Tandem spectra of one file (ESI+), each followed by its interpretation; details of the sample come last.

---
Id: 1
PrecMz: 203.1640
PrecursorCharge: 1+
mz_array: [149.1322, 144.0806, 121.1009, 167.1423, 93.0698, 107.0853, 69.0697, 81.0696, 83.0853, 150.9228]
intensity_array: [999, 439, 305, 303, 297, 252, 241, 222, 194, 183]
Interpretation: C11H23O3+; most likely C11H22O3 as [M+H]+. No structure assigned. RT 598 s.
Possible structures for C11H22O3 [M+H]+ (probability): 11-hydroxyundecanoic acid, O=C(O)CCCCCCCCCCO, p=0.41; other, p=0.59
Annotated peaks: 69.0697 = C5H9+; 81.0696 = C6H9+; 83.0853 = C6H11+; 93.0698 = C7H9+; 107.0853 = C8H11+; 121.1009 = C9H13+; 149.1322 = C11H17+; 167.1423 = C11H19O+

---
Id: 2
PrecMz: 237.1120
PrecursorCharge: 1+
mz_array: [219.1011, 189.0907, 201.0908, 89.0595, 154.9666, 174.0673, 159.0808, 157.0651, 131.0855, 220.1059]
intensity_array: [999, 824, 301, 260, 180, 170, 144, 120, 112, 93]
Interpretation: C13H17O4+; most likely C13H16O4 as [M+H]+. No structure assigned. RT 537 s.
Possible structures for C13H16O4 [M+H]+ (probability): COc1cc(C2OCC3COCC32)ccc1O, p=0.29; COc1cc(C23COCC2COC3)ccc1O, p=0.14; other, p=0.57
Annotated peaks: 89.0595 = C4H9O2+; 131.0855 = C10H11+; 157.0651 = C11H9O+; 159.0808 = C11H11O+; 174.0673 = C11H10O2+•; 189.0907 = C12H13O2+; 201.0908 = C13H13O2+; 219.1011 = C13H15O3+

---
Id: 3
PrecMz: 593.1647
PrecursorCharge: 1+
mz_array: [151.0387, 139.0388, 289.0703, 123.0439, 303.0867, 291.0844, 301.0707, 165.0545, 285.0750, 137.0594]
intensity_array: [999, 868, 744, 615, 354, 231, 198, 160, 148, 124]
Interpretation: C31H29O12+; most likely C31H28O12 as [M+H]+. No structure assigned. Class: Flavonoids. RT 576 s.
Possible structures for C31H28O12 [M+H]+ (probability): 8,8'-Methylenebiscatechin, Oc1ccc(C2Oc3c(Cc4c(O)cc(O)c5c4OC(c4ccc(O)c(O)c4)C(O)C5)c(O)cc(O)c3CC2O)cc1O, p=0.10; Oc1ccc(C2Oc3cc(O)c(Cc4c(O)cc(O)c5c4OC(c4ccc(O)c(O)c4)C(O)C5)c(O)c3CC2O)cc1O, p=0.09; Oc1ccc(C2Oc3cc(O)c(Cc4c(O)cc5c(c4O)CC(O)C(c4ccc(O)c(O)c4)O5)c(O)c3CC2O)cc1O, p=0.08; other, p=0.73
Annotated peaks: 123.0439 = C7H7O2+; 137.0594 = C8H9O2+; 139.0388 = C7H7O3+; 151.0387 = C8H7O3+; 165.0545 = C9H9O3+; 285.0750 = C16H13O5+; 289.0703 = C15H13O6+; 291.0844 = C15H15O6+; 301.0707 = C16H13O6+; 303.0867 = C16H15O6+

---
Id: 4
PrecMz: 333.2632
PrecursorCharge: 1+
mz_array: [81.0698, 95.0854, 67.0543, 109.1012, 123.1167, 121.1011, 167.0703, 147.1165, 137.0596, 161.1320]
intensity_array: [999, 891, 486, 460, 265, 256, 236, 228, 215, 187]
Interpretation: C18H37O5+; most likely C18H36O5 as [M+H]+. No structure assigned. Class: Fatty Acyls. RT 588 s.
Annotated peaks: 67.0543 = C5H7+; 81.0698 = C6H9+; 95.0854 = C7H11+; 109.1012 = C8H13+; 121.1011 = C9H13+; 123.1167 = C9H15+; 137.0596 = C8H9O2+; 147.1165 = C11H15+; 161.1320 = C12H17+

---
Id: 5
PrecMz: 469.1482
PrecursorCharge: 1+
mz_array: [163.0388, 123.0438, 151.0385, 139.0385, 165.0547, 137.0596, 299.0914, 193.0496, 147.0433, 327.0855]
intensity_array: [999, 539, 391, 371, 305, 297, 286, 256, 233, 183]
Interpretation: C25H25O9+; most likely C25H24O9 as [M+H]+. No structure assigned. Class: Flavonoids. RT 537 s.
Annotated peaks: 123.0438 = C7H7O2+; 137.0596 = C8H9O2+; 139.0385 = C7H7O3+; 147.0433 = C9H7O2+; 151.0385 = C8H7O3+; 163.0388 = C9H7O3+; 165.0547 = C9H9O3+; 193.0496 = C10H9O4+; 299.0914 = C17H15O5+; 327.0855 = C18H15O6+

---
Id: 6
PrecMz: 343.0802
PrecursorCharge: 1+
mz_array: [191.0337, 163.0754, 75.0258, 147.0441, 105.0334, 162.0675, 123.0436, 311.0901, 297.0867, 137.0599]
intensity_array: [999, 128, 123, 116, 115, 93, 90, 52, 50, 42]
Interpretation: C18H15O7+; most likely C18H14O7 as [M+H]+. No structure assigned. Class: Flavonoids. RT 566 s.
Possible structures for C18H14O7 [M+H]+ (probability): O=c1ccc2c(O)cc3c(c2o1)CC(O)C(c1ccc(O)c(O)c1)O3, p=0.10; Phyllocoumarin, O=c1ccc2c3c(c(O)cc2o1)CC(O)C(c1ccc(O)c(O)c1)O3, p=0.05; O=c1ccoc2cc(O)c3c(c12)OC(c1ccc(O)c(O)c1)C(O)C3, p=0.04; other, p=0.81
Annotated peaks: 105.0334 = C7H5O+; 123.0436 = C7H7O2+; 137.0599 = C8H9O2+; 147.0441 = C9H7O2+; 163.0754 = C10H11O2+; 191.0337 = C10H7O4+

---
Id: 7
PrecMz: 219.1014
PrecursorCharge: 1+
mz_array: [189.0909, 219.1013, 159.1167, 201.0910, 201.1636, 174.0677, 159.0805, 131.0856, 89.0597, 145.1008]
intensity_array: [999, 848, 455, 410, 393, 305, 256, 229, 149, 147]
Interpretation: Ion formula C13H15O3+; adduct and structure open. RT 591 s.
Annotated peaks: 131.0856 = C10H11+; 145.1008 = C11H13+; 159.0805 = C11H11O+; 174.0677 = C11H10O2+•; 189.0909 = C12H13O2+; 201.0910 = C13H13O2+; 219.1013 = C13H15O3+ (precursor)

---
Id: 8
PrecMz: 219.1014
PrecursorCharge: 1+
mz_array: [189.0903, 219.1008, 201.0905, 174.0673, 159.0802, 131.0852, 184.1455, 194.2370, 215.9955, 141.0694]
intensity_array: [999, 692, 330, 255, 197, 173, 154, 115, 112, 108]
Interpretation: Ion formula C13H15O3+; adduct and structure open. RT 541 s.
Annotated peaks: 131.0852 = C10H11+; 141.0694 = C11H9+; 159.0802 = C11H11O+; 174.0673 = C11H10O2+•; 189.0903 = C12H13O2+; 201.0905 = C13H13O2+; 219.1008 = C13H15O3+ (precursor)

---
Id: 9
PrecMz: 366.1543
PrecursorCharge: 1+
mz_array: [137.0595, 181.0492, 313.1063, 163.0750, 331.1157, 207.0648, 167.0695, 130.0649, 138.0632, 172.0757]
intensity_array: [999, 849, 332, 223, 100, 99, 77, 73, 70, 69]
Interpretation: C18H24NO7+; most likely C18H20O7 as [M+NH4]+. No structure assigned. RT 551 s.
Possible structures for C18H20O7 [M+NH4]+ (probability): COc1cc(CC(CO)c2cc(C(=O)O)cc(OC)c2O)ccc1O, p=0.18; other, p=0.82
Annotated peaks: 137.0595 = C8H9O2+; 163.0750 = C10H11O2+; 167.0695 = C9H11O3+; 172.0757 = C11H10NO+; 181.0492 = C9H9O4+; 207.0648 = C11H11O4+; 313.1063 = C18H17O5+; 331.1157 = C18H19O6+

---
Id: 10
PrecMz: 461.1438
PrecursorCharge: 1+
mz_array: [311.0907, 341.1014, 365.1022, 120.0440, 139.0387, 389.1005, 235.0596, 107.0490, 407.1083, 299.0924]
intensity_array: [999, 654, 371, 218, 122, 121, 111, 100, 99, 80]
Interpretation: C23H25O10+; most likely C23H24O10 as [M+H]+. No structure assigned. RT 547 s.
Annotated peaks: 107.0490 = C7H7O+; 139.0387 = C7H7O3+; 235.0596 = C12H11O5+; 299.0924 = C17H15O5+; 311.0907 = C18H15O5+; 341.1014 = C19H17O6+; 365.1022 = C21H17O6+; 389.1005 = C23H17O6+

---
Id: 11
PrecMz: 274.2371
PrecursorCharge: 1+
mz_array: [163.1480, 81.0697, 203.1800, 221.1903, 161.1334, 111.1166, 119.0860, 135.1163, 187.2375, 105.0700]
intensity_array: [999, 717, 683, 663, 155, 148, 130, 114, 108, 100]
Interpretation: Ion formula C15H32NO3+; adduct and structure open. RT 577 s.
Annotated peaks: 81.0697 = C6H9+; 105.0700 = C8H9+; 111.1166 = C8H15+; 119.0860 = C9H11+; 135.1163 = C10H15+; 163.1480 = C12H19+; 203.1800 = C15H23+; 221.1903 = C15H25O+

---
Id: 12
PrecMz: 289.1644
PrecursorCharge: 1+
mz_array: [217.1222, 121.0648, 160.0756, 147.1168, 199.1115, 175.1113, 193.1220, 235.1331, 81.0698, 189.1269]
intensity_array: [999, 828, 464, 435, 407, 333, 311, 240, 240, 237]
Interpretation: C14H25O6+; most likely C14H24O6 as [M+H]+. No structure assigned. RT 542 s.
Possible structures for C14H24O6 [M+H]+ (probability): 3,10-dihydroxy-4,9-dimethyldodec-6-enedioic acid, CC(CC=CCC(C)C(O)CC(=O)O)C(O)CC(=O)O, p=0.30; other, p=0.70
Annotated peaks: 81.0698 = C6H9+; 121.0648 = C8H9O+; 147.1168 = C11H15+; 175.1113 = C12H15O+; 189.1269 = C13H17O+; 193.1220 = C12H17O2+; 199.1115 = C14H15O+; 217.1222 = C14H17O2+; 235.1331 = C14H19O3+

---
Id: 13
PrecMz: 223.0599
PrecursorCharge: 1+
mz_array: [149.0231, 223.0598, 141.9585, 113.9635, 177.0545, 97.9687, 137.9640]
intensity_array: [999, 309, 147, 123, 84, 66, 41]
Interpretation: C11H11O5+; most likely C11H10O5 as [M+H]+. No structure assigned. RT 527 s.
Possible structures for C11H10O5 [M+H]+ (probability): ethyl 2-(1,3-benzodioxol-5-yl)-2-oxoacetate, CCOC(=O)C(=O)c1ccc2c(c1)OCO2, p=0.05; 2-(2-oxopropoxycarbonyl)benzoic acid, CC(=O)COC(=O)c1ccccc1C(=O)O, p=0.04; 2-(oxiran-2-ylmethoxycarbonyl)benzoic acid, O=C(O)c1ccccc1C(=O)OCC1CO1, p=0.03; other, p=0.88
Annotated peaks: 149.0231 = C8H5O3+; 177.0545 = C10H9O3+; 223.0598 = C11H11O5+ (precursor)

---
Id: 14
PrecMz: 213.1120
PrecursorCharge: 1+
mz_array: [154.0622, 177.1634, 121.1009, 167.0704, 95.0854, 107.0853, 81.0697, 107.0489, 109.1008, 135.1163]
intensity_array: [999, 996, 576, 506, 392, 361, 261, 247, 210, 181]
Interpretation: C11H17O4+; most likely C11H16O4 as [M+H]+. No structure assigned. RT 579 s.
Annotated peaks: 81.0697 = C6H9+; 95.0854 = C7H11+; 107.0489 = C7H7O+; 107.0853 = C8H11+; 109.1008 = C8H13+; 121.1009 = C9H13+; 135.1163 = C10H15+; 154.0622 = C8H10O3+•; 167.0704 = C9H11O3+

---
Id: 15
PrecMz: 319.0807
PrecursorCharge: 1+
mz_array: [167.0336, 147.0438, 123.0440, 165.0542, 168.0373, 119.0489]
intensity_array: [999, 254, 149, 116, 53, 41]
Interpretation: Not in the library, but it fragments like 3`,4,4`,5,7-Pentahydroxyflavan (Oc1cc(O)c2c(c1)OC(c1ccc(O)c(O)c1)CC2O) offset by +27.9949 = +CO. So [M+H]+ of C16H14O7. The link is tentative. RT 571 s.
Annotated peaks: 119.0489 = C8H7O+; 123.0440 = C7H7O2+; 147.0438 = C9H7O2+; 165.0542 = C9H9O3+; 167.0336 = C8H7O4+

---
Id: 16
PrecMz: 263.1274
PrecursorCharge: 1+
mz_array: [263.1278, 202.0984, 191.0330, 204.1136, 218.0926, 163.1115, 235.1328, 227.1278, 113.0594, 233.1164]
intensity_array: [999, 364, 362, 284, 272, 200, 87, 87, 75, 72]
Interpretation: Ion formula C15H19O4+; adduct and structure open. RT 563 s.
Annotated peaks: 113.0594 = C6H9O2+; 163.1115 = C11H15O+; 191.0330 = C10H7O4+; 202.0984 = C13H14O2+•; 204.1136 = C13H16O2+•; 218.0926 = C13H14O3+•; 233.1164 = C14H17O3+; 235.1328 = C14H19O3+; 263.1278 = C15H19O4+ (precursor)

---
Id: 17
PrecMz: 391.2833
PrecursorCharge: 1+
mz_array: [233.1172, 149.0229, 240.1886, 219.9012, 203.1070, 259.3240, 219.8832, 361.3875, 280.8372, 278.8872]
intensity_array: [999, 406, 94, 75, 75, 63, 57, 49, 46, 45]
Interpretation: Ion formula C24H39O4+; adduct and structure open. Class: Benzene and substituted derivatives. RT 567 s.
Possible structures for C24H38O4 [M+H]+ (probability): Di-n-2-propylpentylphthalate, CCCC(CCC)COC(=O)c1ccccc1C(=O)OCC(CCC)CCC, p=0.08; CCCCCCCCC(C)OC(=O)c1ccccc1C(=O)OCCCC(C)C, p=0.04; other, p=0.88
Annotated peaks: 149.0229 = C8H5O3+; 203.1070 = C13H15O2+; 233.1172 = C14H17O3+

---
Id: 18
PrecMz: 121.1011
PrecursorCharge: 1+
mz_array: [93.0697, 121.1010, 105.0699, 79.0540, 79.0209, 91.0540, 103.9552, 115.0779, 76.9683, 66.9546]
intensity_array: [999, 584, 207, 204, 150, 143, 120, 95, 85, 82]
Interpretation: Ion formula C9H13+; adduct and structure open. RT 591 s.
Annotated peaks: 79.0540 = C6H7+; 91.0540 = C7H7+; 93.0697 = C7H9+; 105.0699 = C8H9+; 121.1010 = C9H13+ (precursor)

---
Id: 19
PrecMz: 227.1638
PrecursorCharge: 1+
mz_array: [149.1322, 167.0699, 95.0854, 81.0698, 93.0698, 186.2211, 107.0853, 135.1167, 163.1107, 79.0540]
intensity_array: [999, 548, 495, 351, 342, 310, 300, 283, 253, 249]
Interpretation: Ion formula C13H23O3+; adduct and structure open. RT 594 s.
Annotated peaks: 79.0540 = C6H7+; 81.0698 = C6H9+; 93.0698 = C7H9+; 95.0854 = C7H11+; 107.0853 = C8H11+; 135.1167 = C10H15+; 149.1322 = C11H17+; 163.1107 = C11H15O+

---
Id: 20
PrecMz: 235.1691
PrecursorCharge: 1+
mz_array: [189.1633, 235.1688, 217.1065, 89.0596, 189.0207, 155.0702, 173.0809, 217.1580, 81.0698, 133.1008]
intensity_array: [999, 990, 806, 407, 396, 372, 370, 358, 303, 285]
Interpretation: Ion formula C15H23O2+; adduct and structure open. RT 559 s.
Annotated peaks: 81.0698 = C6H9+; 133.1008 = C10H13+; 189.1633 = C14H21+; 217.1580 = C15H21O+; 235.1688 = C15H23O2+ (precursor)

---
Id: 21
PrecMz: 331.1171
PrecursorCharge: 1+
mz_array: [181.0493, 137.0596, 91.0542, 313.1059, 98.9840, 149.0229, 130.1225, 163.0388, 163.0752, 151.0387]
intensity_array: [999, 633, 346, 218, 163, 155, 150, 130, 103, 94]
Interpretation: C18H19O6+; most likely C18H18O6 as [M+H]+. No structure assigned. RT 555 s.
Annotated peaks: 91.0542 = C7H7+; 137.0596 = C8H9O2+; 149.0229 = C8H5O3+; 151.0387 = C8H7O3+; 163.0388 = C9H7O3+; 163.0752 = C10H11O2+; 181.0493 = C9H9O4+; 313.1059 = C18H17O5+

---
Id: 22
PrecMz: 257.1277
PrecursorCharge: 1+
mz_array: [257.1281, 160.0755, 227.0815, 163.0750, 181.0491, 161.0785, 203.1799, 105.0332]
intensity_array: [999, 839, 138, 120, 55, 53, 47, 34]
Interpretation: Ion formula C15H17N2O2+; adduct and structure open. RT 533 s.
Annotated peaks: 105.0332 = C7H5O+; 160.0755 = C10H10NO+; 163.0750 = C10H11O2+; 227.0815 = C13H11N2O2+; 257.1281 = C15H17N2O2+ (precursor)

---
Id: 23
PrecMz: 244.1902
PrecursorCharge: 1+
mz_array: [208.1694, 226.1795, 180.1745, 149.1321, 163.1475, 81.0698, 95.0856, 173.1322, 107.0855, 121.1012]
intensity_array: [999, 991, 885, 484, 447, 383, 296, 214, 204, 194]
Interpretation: C13H26NO3+; most likely C13H25NO3 as [M+H]+. No structure assigned. Class: Fatty Acyls. RT 599 s.
Possible structures for C13H25NO3 [M+H]+ (probability): 13-amino-13-oxotridecanoic acid, NC(=O)CCCCCCCCCCCC(=O)O (in silico), p=0.21; other, p=0.79
Annotated peaks: 81.0698 = C6H9+; 95.0856 = C7H11+; 107.0855 = C8H11+; 121.1012 = C9H13+; 149.1321 = C11H17+; 163.1475 = C12H19+; 173.1322 = C13H17+; 180.1745 = C12H22N+; 208.1694 = C13H22NO+; 226.1795 = C13H24NO2+

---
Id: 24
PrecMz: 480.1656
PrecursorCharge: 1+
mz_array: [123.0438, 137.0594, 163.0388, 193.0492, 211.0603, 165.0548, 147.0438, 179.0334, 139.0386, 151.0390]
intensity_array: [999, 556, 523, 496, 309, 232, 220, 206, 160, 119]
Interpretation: Ion formula C26H26NO8+; adduct and structure open. RT 533 s.
Annotated peaks: 123.0438 = C7H7O2+; 137.0594 = C8H9O2+; 139.0386 = C7H7O3+; 147.0438 = C9H7O2+; 151.0390 = C8H7O3+; 163.0388 = C9H7O3+; 165.0548 = C9H9O3+; 179.0334 = C9H7O4+; 193.0492 = C10H9O4+; 211.0603 = C10H11O5+

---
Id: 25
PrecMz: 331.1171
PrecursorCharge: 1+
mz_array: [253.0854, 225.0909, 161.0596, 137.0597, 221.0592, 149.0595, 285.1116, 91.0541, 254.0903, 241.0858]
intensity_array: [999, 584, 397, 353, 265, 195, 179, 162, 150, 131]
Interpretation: C18H19O6+; most likely C18H18O6 as [M+H]+. No structure assigned. RT 587 s.
Possible structures for C18H18O6 [M+H]+ (probability): Ficusal, COc1cc(C2Oc3c(OC)cc(C=O)cc3C2CO)ccc1O, p=0.34; COc1cc(O)cc(C2Oc3c(OC)cc(C=O)cc3C2CO)c1, p=0.05; 3,4-bis(4-hydroxy-3-methoxyphenyl)oxolan-2-one, COc1cc(C2COC(=O)C2c2ccc(O)c(OC)c2)ccc1O, p=0.05; other, p=0.56
Annotated peaks: 91.0541 = C7H7+; 137.0597 = C8H9O2+; 149.0595 = C9H9O2+; 161.0596 = C10H9O2+; 221.0592 = C15H9O2+; 225.0909 = C15H13O2+; 241.0858 = C15H13O3+; 253.0854 = C16H13O3+; 285.1116 = C17H17O4+

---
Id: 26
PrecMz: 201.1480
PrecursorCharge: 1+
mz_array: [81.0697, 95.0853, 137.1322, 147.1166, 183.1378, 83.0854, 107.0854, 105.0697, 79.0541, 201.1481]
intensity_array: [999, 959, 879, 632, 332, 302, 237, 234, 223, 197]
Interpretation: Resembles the [M+H-H2O]+ spectrum of Brassylic acid (O=C(O)CCCCCCCCCCCC(=O)O, m/z 227.1642); the precursor differs by -C2H2. Ion formula C11H21O3+. The formula is firmer than the structure. RT 601 s.
Annotated peaks: 79.0541 = C6H7+; 81.0697 = C6H9+; 83.0854 = C6H11+; 95.0853 = C7H11+; 105.0697 = C8H9+; 107.0854 = C8H11+; 137.1322 = C10H17+; 147.1166 = C11H15+; 183.1378 = C11H19O2+; 201.1481 = C11H21O3+ (precursor)

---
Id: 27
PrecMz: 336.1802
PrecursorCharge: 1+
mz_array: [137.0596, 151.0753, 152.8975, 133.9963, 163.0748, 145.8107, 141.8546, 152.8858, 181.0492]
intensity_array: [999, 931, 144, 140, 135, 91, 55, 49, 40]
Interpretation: Ion formula C18H26NO5+; adduct and structure open. RT 580 s.
Annotated peaks: 137.0596 = C8H9O2+; 151.0753 = C9H11O2+; 163.0748 = C10H11O2+; 181.0492 = C9H9O4+

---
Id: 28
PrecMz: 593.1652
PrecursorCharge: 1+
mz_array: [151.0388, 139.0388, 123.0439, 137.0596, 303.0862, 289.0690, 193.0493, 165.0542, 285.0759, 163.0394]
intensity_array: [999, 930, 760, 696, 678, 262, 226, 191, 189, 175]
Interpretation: Ion formula C31H29O12+; adduct and structure open. Class: Flavonoids. RT 542 s.
Annotated peaks: 123.0439 = C7H7O2+; 137.0596 = C8H9O2+; 139.0388 = C7H7O3+; 151.0388 = C8H7O3+; 163.0394 = C9H7O3+; 165.0542 = C9H9O3+; 193.0493 = C10H9O4+; 285.0759 = C16H13O5+; 289.0690 = C15H13O6+; 303.0862 = C16H15O6+

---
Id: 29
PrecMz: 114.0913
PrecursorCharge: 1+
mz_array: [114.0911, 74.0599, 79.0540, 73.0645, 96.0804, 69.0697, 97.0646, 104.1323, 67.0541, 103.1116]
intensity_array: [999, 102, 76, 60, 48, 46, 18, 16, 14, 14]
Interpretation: Ion formula C6H12NO+; adduct and structure open. RT 585 s.
Annotated peaks: 67.0541 = C5H7+; 69.0697 = C5H9+; 73.0645 = C4H9O+; 74.0599 = C3H8NO+; 79.0540 = C6H7+; 96.0804 = C6H10N+; 97.0646 = C6H9O+; 114.0911 = C6H12NO+ (precursor)

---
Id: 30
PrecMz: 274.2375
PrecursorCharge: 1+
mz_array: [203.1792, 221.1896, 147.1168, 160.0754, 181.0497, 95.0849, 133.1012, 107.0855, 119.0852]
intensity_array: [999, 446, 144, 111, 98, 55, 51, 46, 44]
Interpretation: C15H32NO3+; most likely C15H28O3 as [M+NH4]+. No structure assigned. Class: Prenol lipids. RT 538 s.
Annotated peaks: 95.0849 = C7H11+; 107.0855 = C8H11+; 119.0852 = C9H11+; 133.1012 = C10H13+; 147.1168 = C11H15+; 203.1792 = C15H23+; 221.1896 = C15H25O+

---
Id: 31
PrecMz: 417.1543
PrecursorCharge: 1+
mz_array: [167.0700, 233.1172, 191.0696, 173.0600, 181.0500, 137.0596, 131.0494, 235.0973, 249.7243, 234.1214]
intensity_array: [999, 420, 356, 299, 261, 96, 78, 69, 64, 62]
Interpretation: Ion formula C22H25O8+; adduct and structure open. Class: Furanoid lignans. RT 566 s.
Annotated peaks: 131.0494 = C9H7O+; 137.0596 = C8H9O2+; 167.0700 = C9H11O3+; 173.0600 = C11H9O2+; 181.0500 = C9H9O4+; 191.0696 = C11H11O3+; 233.1172 = C14H17O3+; 235.0973 = C13H15O4+

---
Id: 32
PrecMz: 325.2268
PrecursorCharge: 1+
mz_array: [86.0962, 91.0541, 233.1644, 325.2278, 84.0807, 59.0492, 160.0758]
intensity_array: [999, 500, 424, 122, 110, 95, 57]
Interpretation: Ion formula C21H29N2O+; adduct and structure open. Class: Carboxylic acids and derivatives. RT 530 s.
Annotated peaks: 59.0492 = C3H7O+; 84.0807 = C5H10N+; 86.0962 = C5H12N+; 91.0541 = C7H7+; 160.0758 = C10H10NO+; 233.1644 = C14H21N2O+; 325.2278 = C21H29N2O+ (precursor)

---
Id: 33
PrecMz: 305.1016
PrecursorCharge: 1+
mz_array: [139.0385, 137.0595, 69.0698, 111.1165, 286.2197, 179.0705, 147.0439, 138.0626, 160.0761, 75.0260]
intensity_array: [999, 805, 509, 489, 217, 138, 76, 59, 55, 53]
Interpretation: C16H17O6+; most likely C16H16O6 as [M+H]+. No structure assigned. Class: Flavonoids. RT 538 s.
Possible structures for C16H16O6 [M+H]+ (probability): Symplocosidin, COc1cc(C2Oc3cc(O)cc(O)c3CC2O)ccc1O, p=0.12; 4'-O-Methylcatechin, COc1ccc(C2Oc3cc(O)cc(O)c3CC2O)cc1O, p=0.11; other, p=0.77
Annotated peaks: 69.0698 = C5H9+; 137.0595 = C8H9O2+; 139.0385 = C7H7O3+; 147.0439 = C9H7O2+; 179.0705 = C10H11O3+

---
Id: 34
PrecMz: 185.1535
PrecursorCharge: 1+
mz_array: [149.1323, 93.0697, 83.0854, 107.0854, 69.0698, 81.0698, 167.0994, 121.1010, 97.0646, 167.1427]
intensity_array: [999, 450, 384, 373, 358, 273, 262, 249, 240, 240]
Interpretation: C11H21O2+; most likely C11H20O2 as [M+H]+. No structure assigned. RT 595 s.
Annotated peaks: 69.0698 = C5H9+; 81.0698 = C6H9+; 83.0854 = C6H11+; 93.0697 = C7H9+; 97.0646 = C6H9O+; 107.0854 = C8H11+; 121.1010 = C9H13+; 149.1323 = C11H17+; 167.1427 = C11H19O+

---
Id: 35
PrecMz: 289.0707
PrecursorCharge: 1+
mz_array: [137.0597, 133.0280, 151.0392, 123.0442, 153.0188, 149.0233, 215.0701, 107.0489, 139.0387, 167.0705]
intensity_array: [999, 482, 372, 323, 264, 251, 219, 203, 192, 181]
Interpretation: C15H13O6+; most likely C15H12O6 as [M+H]+. No structure assigned. RT 590 s.
Possible structures for C15H12O6 [M+H]+ (probability): Dihydrokaempferol, O=C1c2c(O)cc(O)cc2OC(c2ccc(O)cc2)C1O, p=0.29; Maesopsin, O=C1c2c(O)cc(O)cc2OC1(O)Cc1ccc(O)cc1, p=0.07; 2,6,7,4'-tetrahydroxyisoflavanone, O=C1c2cc(O)c(O)cc2OC(O)C1c1ccc(O)cc1, p=0.04; other, p=0.60
Annotated peaks: 107.0489 = C7H7O+; 123.0442 = C7H7O2+; 133.0280 = C8H5O2+; 137.0597 = C8H9O2+; 139.0387 = C7H7O3+; 149.0233 = C8H5O3+; 151.0392 = C8H7O3+; 153.0188 = C7H5O4+; 215.0701 = C13H11O3+

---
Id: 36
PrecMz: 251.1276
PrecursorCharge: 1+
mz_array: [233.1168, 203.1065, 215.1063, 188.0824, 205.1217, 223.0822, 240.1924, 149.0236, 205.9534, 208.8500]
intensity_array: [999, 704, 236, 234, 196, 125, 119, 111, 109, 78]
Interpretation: C14H19O4+; most likely C14H18O4 as [M+H]+. No structure assigned. RT 565 s.
Annotated peaks: 149.0236 = C8H5O3+; 188.0824 = C12H12O2+•; 203.1065 = C13H15O2+; 205.1217 = C13H17O2+; 215.1063 = C14H15O2+; 233.1168 = C14H17O3+

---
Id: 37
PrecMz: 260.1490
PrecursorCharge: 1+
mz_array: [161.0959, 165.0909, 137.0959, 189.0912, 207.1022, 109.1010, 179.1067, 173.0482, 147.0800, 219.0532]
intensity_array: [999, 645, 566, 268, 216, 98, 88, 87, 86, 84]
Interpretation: C12H22NO5+; most likely C12H18O5 as [M+NH4]+. No structure assigned. RT 555 s.
Annotated peaks: 109.1010 = C8H13+; 137.0959 = C9H13O+; 147.0800 = C10H11O+; 161.0959 = C11H13O+; 165.0909 = C10H13O2+; 179.1067 = C11H15O2+; 189.0912 = C12H13O2+; 207.1022 = C12H15O3+

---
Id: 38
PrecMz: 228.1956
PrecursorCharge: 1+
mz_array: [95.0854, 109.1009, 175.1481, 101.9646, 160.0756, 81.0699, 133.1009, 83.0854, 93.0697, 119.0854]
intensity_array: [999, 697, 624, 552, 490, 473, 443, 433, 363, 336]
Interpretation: Level 4: C13H26NO2+. RT 610 s.
Annotated peaks: 81.0699 = C6H9+; 83.0854 = C6H11+; 93.0697 = C7H9+; 95.0854 = C7H11+; 109.1009 = C8H13+; 119.0854 = C9H11+; 133.1009 = C10H13+; 175.1481 = C13H19+

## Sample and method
Listed for the study as a whole: Aspergillaceae sp., Meruliaceae sp.
MS platform: Q Exactive Plus
Preparation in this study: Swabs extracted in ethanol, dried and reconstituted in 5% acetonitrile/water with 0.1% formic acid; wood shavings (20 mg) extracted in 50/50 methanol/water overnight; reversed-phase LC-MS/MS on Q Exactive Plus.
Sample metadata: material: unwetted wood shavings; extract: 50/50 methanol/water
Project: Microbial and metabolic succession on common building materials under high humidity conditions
Keywords: metabolomics, built environment, wood
